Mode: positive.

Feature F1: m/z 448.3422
53.983/2
55.054/9 "C4H7+"
57.034/4 "C3H5O+"
57.070/4 "C4H9+"
60.081/20 "C3H10N+"
61.946/3
67.054/17 "C5H7+"
69.070/8 "C5H9+"
79.054/11 "C6H7+"
81.070/21 "C6H9+"
84.044/4
85.028/96 "C4H5O2+"
91.054/10 "C7H7+"
93.070/15 "C7H9+"
95.085/11 "C7H11+"
105.070/5 "C8H9+"
107.085/6 "C8H11+"
109.101/3 "C8H13+"
119.086/4 "C9H11+"
121.101/5 "C9H13+"
130.050/8
133.101/5 "C10H13+"
144.102/6 "C7H14NO2+"
162.848/3
182.075/2
448.342/100 "precursor"
Result: [M+H]+ of CAR 20:4, C27H45NO4; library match, given at the level the spectrum supports. Double-bond position and branching are not determined. RT 424 s.

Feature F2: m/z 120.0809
77.954/2
80.037/2
88.004/2
91.054/4 "C7H7+ loss of CH3N"
93.070/11 "C7H9+ loss of HCN"
103.054/42 "C8H7+ loss of NH3"
104.037/2
120.081/100 "precursor"
Result: Composition C8H10N+; not identified further. (p = 1.00). RT 425 s.

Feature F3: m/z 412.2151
55.054/3
58.995/5 "C2H3S+"
67.054/10 "C5H7+"
76.021/25 "C2H6NS+"
79.054/9 "C6H7+"
81.070/11 "C6H9+"
84.044/6 "C4H6NO+"
85.028/7 "C4H5O2+"
91.054/20 "C7H7+"
93.070/8 "C7H9+"
95.086/6 "C7H11+"
105.001/5 "C3H5O2S+"
105.070/21 "C8H9+"
107.085/3
117.070/3
118.032/10 "C4H8NOS+"
119.085/21 "C9H11+"
121.101/3
122.027/100 "C3H8NO2S+"
123.117/3
130.050/12 "C5H8NO3+"
131.086/3
133.101/13 "C10H13+"
146.027/7 "C5H8NO2S+"
147.080/3
147.117/5 "C11H15+"
164.037/58 "C5H10NO3S+"
189.163/16 "C14H21+"
Result: Likely formula C21H33NO5S ([M+H]+, ion C21H34NO5S+). (p = 0.92). RT 425 s.
Structure candidates for C21H33NO5S [M+H]+, most likely first: CCCCCCCC=CC=CC=CC(CC(=O)O)SCC(NC(C)=O)C(=O)O (in silico) (0.14); CCCCCC=CC=CC=CC(CCCC(=O)O)SCC(NC(C)=O)C(=O)O (in silico) (0.03); other (0.83)

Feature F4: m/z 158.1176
55.054/2
56.050/45 "C3H6N+"
69.070/20 "C5H9+ loss of C3H7NO2"
70.065/10 "C4H8N+ loss of C4H8O2"
72.081/1
83.085/4
84.081/1
86.096/38 "C5H12N+ loss of C3H4O2"
95.085/1
102.055/23 "C4H8NO2+ loss of C4H8"
102.091/2
112.112/100 "C7H14N+ loss of CH2O2"
130.123/6 "C7H16NO+ loss of CO"
158.117/15 "precursor"
Result: Likely formula C8H15NO2 ([M+H]+, ion C8H16NO2+). (p = 0.87). RT 425 s.
Structure candidates for C8H15NO2 [M+H]+, most likely first: 2-(ethenylamino)-4-methylpentanoic acid, C=CNC(CC(C)C)C(=O)O (0.13); 2-methyl-4-(2-methylpropyl)-1,3-oxazolidin-5-one, CC(C)CC1NC(C)OC1=O (0.04); other (0.83)

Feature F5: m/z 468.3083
57.034/1
57.070/5 "C4H9+"
60.081/19 "C3H10N+"
67.054/3
69.070/2
71.073/7
71.085/3
81.070/3
85.028/6 "C4H5O2+"
85.101/3
86.096/51 "C5H12N+"
91.055/1
93.070/1
95.085/4
98.984/5 "H4O4P+"
104.107/100 "C5H14NO+"
107.086/2
109.101/2
125.000/28 "C2H6O4P+"
184.073/90 "C5H15NO4P+"
285.241/2
316.151/1
450.298/7 "C22H45NO6P+ loss of H2O"
468.308/32 "precursor"
Result: LPC 14:0, C22H46NO7P, [M+H]+; lysophosphatidylcholine by its class-specific fragments. Branching and the place of the chain on the backbone are not determined. RT 426 s.

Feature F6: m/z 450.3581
53.975/2
55.054/4 "C4H7+"
57.070/2
60.081/18 "C3H10N+"
67.054/8 "C5H7+"
69.070/57 "C5H9+"
79.054/6 "C6H7+"
81.070/46 "C6H9+"
85.028/49 "C4H5O2+"
91.054/4 "C7H7+"
93.070/5 "C7H9+"
95.085/20 "C7H11+"
105.070/4 "C8H9+"
107.086/2
109.101/10 "C8H13+"
119.086/3 "C9H11+"
121.101/3 "C9H13+"
122.027/3
123.117/8 "C9H15+"
137.132/2 "C10H17+"
144.102/5 "C7H14NO2+"
149.133/2
381.038/2
415.319/2 "C27H43O3+ loss of H2O + NH3"
450.357/100 "precursor"
Result: Composition C27H48NO4+; not identified further. (p = 0.99). RT 426 s.

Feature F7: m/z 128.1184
55.055/3
58.065/8 "C3H8N+ loss of C3H6N2"
59.061/4
68.049/4
70.065/45 "C4H8N+ loss of C2H6N2"
82.065/18 "C5H8N+ loss of CH6N2"
83.060/3
84.081/2
85.076/17 "C4H9N2+ loss of C2H5N"
86.060/5
86.096/2
94.065/2
100.076/2
100.087/3
111.092/100 "C6H11N2+ loss of NH3"
128.118/10 "precursor"
Result: Likely formula C6H13N3 ([M+H]+, ion C6H14N3+). (p = 0.91). RT 426 s.
Structure candidates for C6H13N3 [M+H]+, most likely first: 2-(2-methyl-4,5-dihydroimidazol-1-yl)ethanamine, CC1=NCCN1CCN (0.23); (2-methyl-1,4,5,6-tetrahydropyrimidin-6-yl)methanamine, CC1=NCCC(CN)N1 (0.06); 2,6-dimethyl-1,4,5,6-tetrahydropyrimidin-4-amine, CC1=NC(N)CC(C)N1 (0.04); other (0.67)

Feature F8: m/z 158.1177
55.054/2
56.050/43 "C3H6N+"
67.054/1
69.070/20 "C5H9+ loss of C3H7NO2"
70.065/9 "C4H8N+ loss of C4H8O2"
71.086/1
83.085/3
86.096/42 "C5H12N+ loss of C3H4O2"
102.055/21 "C4H8NO2+ loss of C4H8"
102.091/2
112.112/100 "C7H14N+ loss of CH2O2"
130.122/6 "C7H16NO+ loss of CO"
158.117/15 "precursor"
Result: Likely formula C8H15NO2 ([M+H]+, ion C8H16NO2+). (p = 0.87). RT 429 s.
Structure candidates for C8H15NO2 [M+H]+, most likely first: 2-(ethenylamino)-4-methylpentanoic acid, C=CNC(CC(C)C)C(=O)O (0.13); 2-methyl-4-(2-methylpropyl)-1,3-oxazolidin-5-one, CC(C)CC1NC(C)OC1=O (0.04); other (0.83)

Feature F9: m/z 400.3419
57.034/2
57.070/2
60.081/11 "C3H10N+"
71.086/2
81.070/1
83.086/1
85.028/100 "C4H5O2+"
87.055/2
95.086/2
133.061/4
144.101/2
341.268/4 "C20H37O4+ loss of C3H9N"
400.341/44 "precursor"
Result: Composition C23H46NO4+; not identified further. Likely class: Fatty Acyls. (p = 1.00). RT 429 s.

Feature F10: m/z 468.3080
51.076/2
54.043/2
55.054/3
57.070/5 "C4H9+"
60.081/19 "C3H10N+"
67.054/5 "C5H7+"
69.070/4 "C5H9+"
71.073/5
71.085/3
79.054/5 "C6H7+"
81.070/6 "C6H9+"
83.085/2
85.028/3
86.096/48 "C5H12N+"
93.070/4 "C7H9+"
95.085/8 "C7H11+"
97.101/2
98.984/6 "H4O4P+"
104.107/100 "C5H14NO+"
109.101/4
121.101/6 "C9H13+"
122.027/2
125.000/25 "C2H6O4P+"
184.073/69 "C5H15NO4P+"
285.242/3
433.291/2
450.299/8 "C22H45NO6P+ loss of H2O"
468.307/27 "precursor"
Result: Lipid: LPC 14:0 (C22H46NO7P, [M+H]+). RT 429 s.

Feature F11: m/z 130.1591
55.054/2
56.050/2
57.070/7 "C4H9+ loss of C4H11N"
59.061/4
70.065/5
72.044/2
72.081/22 "C4H10N+ loss of C4H10"
74.024/10
74.096/8 "C4H12N+ loss of C4H8"
77.999/10
84.044/5
84.081/7
85.065/2
85.076/5
86.006/1
86.096/3 "C5H12N+ loss of C3H8"
87.004/43
87.092/3
88.039/1
88.112/56 "C5H14N+ loss of C3H6"
95.049/1
96.009/3
102.092/1
112.076/1
113.071/6
113.107/2
113.963/10
130.159/100 "precursor"
Result: Composition C8H20N+; not identified further. Likely class: Organonitrogen compounds. (p = 0.96). RT 430 s.

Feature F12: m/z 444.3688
55.054/4
57.034/2
57.070/3
60.081/9 "C3H10N+"
67.054/2
69.070/3
71.086/2
81.070/3
83.085/3
85.028/100 "C4H5O2+"
91.054/1
93.070/3
95.085/3
103.039/3
107.085/1
109.101/2
114.091/1
121.101/1
135.117/1
144.102/2
145.050/2
146.864/1
149.096/12 "C10H13O+"
150.100/3
325.973/1
352.792/1
444.367/44 "precursor"
Result: acylcarnitine; CAR 18:0;O; C25H49NO5; [M+H]+. RT 430 s.

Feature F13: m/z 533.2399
55.018/8 "C3H3O+"
55.054/10 "C4H7+"
67.054/12 "C5H7+"
69.070/14 "C5H9+"
79.054/11 "C6H7+"
81.070/20 "C6H9+"
83.086/9 "C6H11+"
91.054/12 "C7H7+"
93.070/10 "C7H9+"
95.085/15 "C7H11+"
104.106/8 "C5H14NO+"
105.070/9 "C8H9+"
107.085/8 "C8H11+"
120.080/8 "C8H10N+"
126.022/10
150.091/11 "C9H12NO+"
164.107/14
174.091/26 "C11H12NO+"
189.102/14
192.101/8 "C11H14NO2+"
201.102/8 "C12H13N2O+"
203.118/13 "C12H15N2O+"
209.132/8
217.098/9 "C12H13N2O2+"
231.112/18 "C13H15N2O2+"
257.129/11 "C15H17N2O2+"
515.224/9
533.237/100 "precursor"
Result: Ion C32H32F3N2O2+; neutral C32H31F3N2O2, RDBE 17; structure open. RT 431 s.

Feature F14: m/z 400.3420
57.034/3
57.070/2
60.081/10 "C3H10N+"
71.085/1
85.028/100 "C4H5O2+"
95.085/1
144.102/2
341.268/5 "C20H37O4+ loss of C3H9N"
400.341/56 "precursor"
Result: Composition C23H46NO4+; not identified further. Likely class: Fatty Acyls. (p = 1.00). RT 433 s.

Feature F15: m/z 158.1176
55.054/2
56.050/46 "C3H6N+"
57.070/1
69.070/23 "C5H9+ loss of C3H7NO2"
70.065/10 "C4H8N+ loss of C4H8O2"
71.086/1
83.085/3
84.080/1
86.096/43 "C5H12N+ loss of C3H4O2"
95.086/2
102.055/25 "C4H8NO2+ loss of C4H8"
102.091/1
112.112/100 "C7H14N+ loss of CH2O2"
130.123/7 "C7H16NO+ loss of CO"
158.117/16 "precursor"
Result: Likely formula C8H15NO2 ([M+H]+, ion C8H16NO2+). (p = 0.87). RT 433 s.
Structure candidates for C8H15NO2 [M+H]+, most likely first: 2-(ethenylamino)-4-methylpentanoic acid, C=CNC(CC(C)C)C(=O)O (0.13); 2-methyl-4-(2-methylpropyl)-1,3-oxazolidin-5-one, CC(C)CC1NC(C)OC1=O (0.04); other (0.83)

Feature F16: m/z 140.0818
56.050/2
57.045/9 "C2H5N2+ loss of C4H5NO"
57.935/8
58.029/28 "C2H4NO+ loss of C4H6N2"
58.065/11 "C3H8N+ loss of C3H2N2O"
59.060/2
70.065/5 "C4H8N+ loss of C2H2N2O"
71.060/8 "C3H7N2+ loss of C3H3NO"
81.045/6 "C4H5N2+ loss of C2H5NO"
82.065/3
83.060/4 "C4H7N2+ loss of C2H3NO"
95.061/3
97.076/5 "C5H9N2+ loss of HNCO"
98.071/100 "C4H8N3+ loss of C2H2O"
99.055/30 "C4H7N2O+ loss of C2H3N"
108.068/6
116.972/29
122.071/48 "C6H8N3+ loss of H2O"
123.092/4
140.082/62 "precursor"
Result: Composition C6H10N3O+; not identified further. (p = 0.99). RT 433 s.

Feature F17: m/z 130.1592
55.054/1
56.050/1
57.070/7 "C4H9+ loss of C4H11N"
59.061/1
67.054/1
70.065/2
72.044/1
72.081/6 "C4H10N+ loss of C4H10"
72.937/1
74.024/9
74.096/7 "C4H12N+ loss of C4H8"
77.999/8
84.044/4
84.081/5
85.065/2
85.076/2
86.006/1
86.096/2 "C5H12N+ loss of C3H8"
87.004/34
87.092/1
88.112/52 "C5H14N+ loss of C3H6"
91.939/1
96.009/3
104.942/1
112.076/1
113.071/2
113.964/7
130.159/100 "precursor"
Result: Composition C8H20N+; not identified further. (p = 0.96). RT 434 s.

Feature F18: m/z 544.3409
60.081/7 "C3H10N+"
67.054/1
71.073/3
81.070/1
86.096/36 "C5H12N+"
93.070/1
98.984/3
104.107/7 "C5H14NO+"
125.000/23 "C2H6O4P+"
184.073/100 "C5H15NO4P+"
526.329/1
544.340/4 "precursor"
Result: Lipid: LPC 20:4 (C28H50NO7P, [M+H]+). RT 434 s.

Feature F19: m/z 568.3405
60.081/5 "C3H10N+"
67.054/1
71.073/2
79.054/1
81.070/1
86.096/28 "C5H12N+"
91.054/1
93.070/1
98.984/2
104.107/2
107.085/1
125.000/17 "C2H6O4P+"
184.073/100 "C5H15NO4P+"
568.338/2 "precursor"
Result: Level 3: LPC 22:6 | C30H50NO7P | [M+H]+. Double-bond position and branching are not determined. RT 434 s.

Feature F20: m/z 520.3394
60.081/7 "C3H10N+"
71.073/2
81.070/1
86.096/30 "C5H12N+"
95.085/1
98.984/2
104.107/3
125.000/19 "C2H6O4P+"
184.073/100 "C5H15NO4P+"
502.329/1
520.340/5 "precursor"
Result: Level 3: LPC 18:2 | C26H50NO7P | [M+H]+. The chain is known only by its carbons and double bonds. RT 435 s.

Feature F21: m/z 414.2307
55.055/8 "C4H7+"
56.050/9 "C3H6N+"
57.070/9 "C4H9+"
67.054/29 "C5H7+"
69.070/9 "C5H9+"
71.085/6 "C5H11+"
76.022/36 "C2H6NS+"
79.054/24 "C6H7+"
81.070/31 "C6H9+"
84.044/35 "C4H6NO+"
85.028/80 "C4H5O2+"
88.039/9 "C3H6NO2+"
91.054/7 "C7H7+"
93.070/19 "C7H9+"
95.086/17 "C7H11+"
105.070/8 "C8H9+"
107.086/12 "C8H11+"
109.101/10 "C8H13+"
118.032/25 "C4H8NOS+"
119.086/6 "C9H11+"
121.101/21 "C9H13+"
122.027/62 "C3H8NO2S+"
130.050/100 "C5H8NO3+"
135.117/14 "C10H15+"
146.027/29 "C5H8NO2S+"
164.038/35 "C5H10NO3S+"
215.180/5 "C16H23+"
233.190/10 "C16H25O+"
Result: Ion formula probably C21H36NO5S+. (p = 0.60). RT 436 s.

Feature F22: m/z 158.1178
55.054/2
56.050/46 "C3H6N+"
57.070/1
69.070/22 "C5H9+ loss of C3H7NO2"
70.065/9 "C4H8N+ loss of C4H8O2"
83.085/3
86.096/43 "C5H12N+ loss of C3H4O2"
95.085/1
102.055/24 "C4H8NO2+ loss of C4H8"
102.091/3
112.112/100 "C7H14N+ loss of CH2O2"
130.122/7 "C7H16NO+ loss of CO"
158.117/16 "precursor"
Result: Likely formula C8H15NO2 ([M+H]+, ion C8H16NO2+). (p = 0.87). RT 437 s.
Structure candidates for C8H15NO2 [M+H]+, most likely first: 2-(ethenylamino)-4-methylpentanoic acid, C=CNC(CC(C)C)C(=O)O (0.13); 2-methyl-4-(2-methylpropyl)-1,3-oxazolidin-5-one, CC(C)CC1NC(C)OC1=O (0.04); other (0.83)

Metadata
Organism: Mus musculus
Mass spectrometer: Q Exactive
Study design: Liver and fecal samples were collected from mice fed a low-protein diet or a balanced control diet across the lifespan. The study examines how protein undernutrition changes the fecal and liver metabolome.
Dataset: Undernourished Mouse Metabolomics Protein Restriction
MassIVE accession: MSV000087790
